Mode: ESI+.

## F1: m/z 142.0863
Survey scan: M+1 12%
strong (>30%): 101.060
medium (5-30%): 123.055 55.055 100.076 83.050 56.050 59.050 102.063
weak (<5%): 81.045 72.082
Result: Ion formula C7H12NO2+; adduct and structure open. Estimated probability 0.99. Eluted at 575 s. Energy setting: 30.
Fragment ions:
- 55.055: C4H7+ loss of C3H5NO2
- 56.050: C3H6N+ loss of C4H6O2
- 59.050: C3H7O+ loss of C4H5NO
- 83.050: C5H7O+ loss of C2H5NO
- 100.076: C5H10NO+ loss of C2H2O
- 101.060: C5H9O2+ loss of C2H3N

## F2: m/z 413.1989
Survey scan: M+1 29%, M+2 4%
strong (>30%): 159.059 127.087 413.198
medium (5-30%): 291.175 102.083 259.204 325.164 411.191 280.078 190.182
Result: Unknown. Eluted at 592 s. Energy setting: 30.

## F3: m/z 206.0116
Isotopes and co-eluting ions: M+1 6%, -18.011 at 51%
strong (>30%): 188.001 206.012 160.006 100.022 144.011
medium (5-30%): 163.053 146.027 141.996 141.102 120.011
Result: C6H8NO5S+; most likely C6H7NO5S as [M+H]+. No structure assigned. Likely class: Carboxylic acids and derivatives. Estimated probability 0.80. Eluted at 597 s. Energy setting: 30.
Possible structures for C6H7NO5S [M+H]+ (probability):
- O=C(O)C1=NC(C(=O)O)CS(=O)C1 (in silico), p=0.20
- something else, p=0.80
Fragment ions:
- 100.022: C4H6NS+
- 120.011: C3H6NO2S+ loss of C3H2O3
- 141.996: C5H4NO2S+ loss of CH2O2 + H2O
- 144.011: C5H6NO2S+ loss of CH2O3
- 160.006: C5H6NO3S+ loss of CH2O2
- 188.001: C6H6NO4S+ loss of H2O
- 206.012: precursor

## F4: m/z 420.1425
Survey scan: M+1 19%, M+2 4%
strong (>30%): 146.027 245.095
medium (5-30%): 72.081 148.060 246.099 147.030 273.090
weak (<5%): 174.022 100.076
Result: C16H26N3O8S+; most likely C16H25N3O8S as [M+H]+. No structure assigned. Likely class: Carboxylic acids and derivatives. Estimated probability 0.94. Eluted at 575 s. Energy setting: 30.
Fragment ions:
- 72.081: C4H10N+
- 146.027: C5H8NO2S+
- 148.060: C5H10NO4+
- 245.095: C10H17N2O3S+
- 273.090: C11H17N2O4S+

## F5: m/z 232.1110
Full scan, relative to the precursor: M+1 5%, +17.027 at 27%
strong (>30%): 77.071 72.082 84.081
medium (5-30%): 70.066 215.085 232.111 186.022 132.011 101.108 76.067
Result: C9H18N3O2S+; most likely C9H17N3O2S as [M+H]+. No structure assigned. Estimated probability 0.74. Eluted at 600 s. Energy setting: 30.
Fragment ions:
- 70.066: C4H8N+
- 72.082: C4H10N+
- 77.071: C2H9N2O+
- 84.081: C5H10N+
- 101.108: C5H13N2+
- 132.011: C4H6NO2S+
- 215.085: C9H15N2O2S+ loss of NH3
- 232.111: precursor

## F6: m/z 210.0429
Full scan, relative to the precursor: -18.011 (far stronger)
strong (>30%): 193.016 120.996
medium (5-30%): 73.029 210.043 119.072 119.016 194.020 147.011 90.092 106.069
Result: Ion formula C6H12NO5S+; adduct and structure open. Likely class: Carboxylic acids and derivatives. Estimated probability 1.00. Eluted at 591 s. Energy setting: 30.
Fragment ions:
- 73.029: C3H5O2+
- 90.092: C4H12NO+
- 119.016: C4H7O2S+ loss of C2H5NO3
- 120.996: C3H5O3S+ loss of C3H7NO2
- 147.011: C5H7O3S+ loss of CH5NO2
- 193.016: C6H9O5S+ loss of NH3
- 210.043: precursor

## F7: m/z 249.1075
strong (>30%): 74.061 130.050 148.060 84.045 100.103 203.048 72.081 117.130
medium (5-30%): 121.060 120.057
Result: C9H17N2O6+; most likely C9H16N2O6 as [M+H]+. No structure assigned. Likely class: Carboxylic acids and derivatives. Estimated probability 0.98. Eluted at 574 s. Energy setting: 30.
Possible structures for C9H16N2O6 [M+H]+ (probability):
- Thr-Glu, CC(O)C(N)C(=O)NC(CCC(=O)O)C(=O)O, p=0.14
- something else, p=0.86
Fragment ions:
- 72.081: C4H10N+
- 74.061: C3H8NO+
- 84.045: C4H6NO+
- 120.057: C8H8O+•
- 121.060: C3H9N2O3+
- 130.050: C5H8NO3+
- 148.060: C5H10NO4+

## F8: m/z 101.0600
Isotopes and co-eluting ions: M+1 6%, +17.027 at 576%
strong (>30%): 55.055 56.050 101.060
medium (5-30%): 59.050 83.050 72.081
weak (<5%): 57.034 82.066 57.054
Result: C5H9O2+; most likely C5H8O2 as [M+H]+. No structure assigned. Estimated probability 0.98. Eluted at 586 s. Energy setting: 30.
Possible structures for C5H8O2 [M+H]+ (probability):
- 5-valerolactone, O=C1CCCCO1, p=0.36
- 4-pentenoic acid, C=CCCC(=O)O, p=0.05
- Gamma-Valerolactone, CC1CCC(=O)O1, p=0.05
- Glutaraldehyde, O=CCCCC=O, p=0.03
- something else, p=0.51
Fragment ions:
- 55.055: C4H7+ loss of CH2O2
- 57.034: C3H5O+ loss of C2H4O
- 59.050: C3H7O+ loss of C2H2O
- 83.050: C5H7O+ loss of H2O
- 101.060: precursor

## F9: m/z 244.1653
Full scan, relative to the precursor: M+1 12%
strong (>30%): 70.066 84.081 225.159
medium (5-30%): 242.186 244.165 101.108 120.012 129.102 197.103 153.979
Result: Ion formula C11H22N3O3+; adduct and structure open. Likely class: Carboxylic acids and derivatives. Estimated probability 1.00. Eluted at 597 s. Energy setting: 30.
Fragment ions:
- 70.066: C4H8N+
- 84.081: C5H10N+
- 101.108: C5H13N2+
- 129.102: C6H13N2O+
- 244.165: precursor

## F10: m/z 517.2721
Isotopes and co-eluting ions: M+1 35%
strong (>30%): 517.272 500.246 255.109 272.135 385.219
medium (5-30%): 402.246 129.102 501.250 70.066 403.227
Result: C20H37N8O8+; most likely C20H36N8O8 as [M+H]+. No structure assigned. Likely class: Polypeptides. Estimated probability 0.98. Eluted at 598 s. Energy setting: 30.
Fragment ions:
- 70.066: C4H8N+
- 129.102: C6H13N2O+
- 385.219: C16H29N6O5+
- 402.246: C16H32N7O5+
- 403.227: C11H31N8O8+
- 500.246: C20H34N7O8+ loss of NH3
- 517.272: precursor

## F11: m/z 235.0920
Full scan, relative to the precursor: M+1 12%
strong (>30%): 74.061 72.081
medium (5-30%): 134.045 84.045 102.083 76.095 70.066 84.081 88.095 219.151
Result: C8H15N2O6+; most likely C8H14N2O6 as [M+H]+. No structure assigned. Likely class: Carboxylic acids and derivatives. Estimated probability 0.99. Eluted at 597 s. Energy setting: 30.
Possible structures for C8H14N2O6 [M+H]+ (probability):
- Thr-Asp, CC(O)C(N)C(=O)NC(CC(=O)O)C(=O)O, p=0.31
- something else, p=0.69
Fragment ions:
- 70.066: C4H8N+
- 72.081: C4H10N+
- 74.061: C3H8NO+
- 84.045: C4H6NO+
- 84.081: C5H10N+
- 134.045: C4H8NO4+

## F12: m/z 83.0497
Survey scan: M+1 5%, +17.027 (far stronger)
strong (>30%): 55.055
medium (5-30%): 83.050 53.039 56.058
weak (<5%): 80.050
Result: Ion formula C5H7O+; adduct and structure open. Estimated probability 1.00. Eluted at 586 s. Energy setting: 30.
Fragment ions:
- 53.039: C4H5+ loss of CH2O
- 55.055: C4H7+ loss of CO
- 83.050: precursor

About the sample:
Source: Mus musculus gut microbiota
Mass spectrometer: Thermo Q Exactive Orbitrap
Time: 24 h
Method: HILIC positive mode
Treatment: 13C-inulin
Dose: 4 g/L
Material: culture medium of fecal microbiota
Sample: chromatography: HILIC; SeQuant ZIC-HILIC (150 x 2.1mm, 5um)
Title: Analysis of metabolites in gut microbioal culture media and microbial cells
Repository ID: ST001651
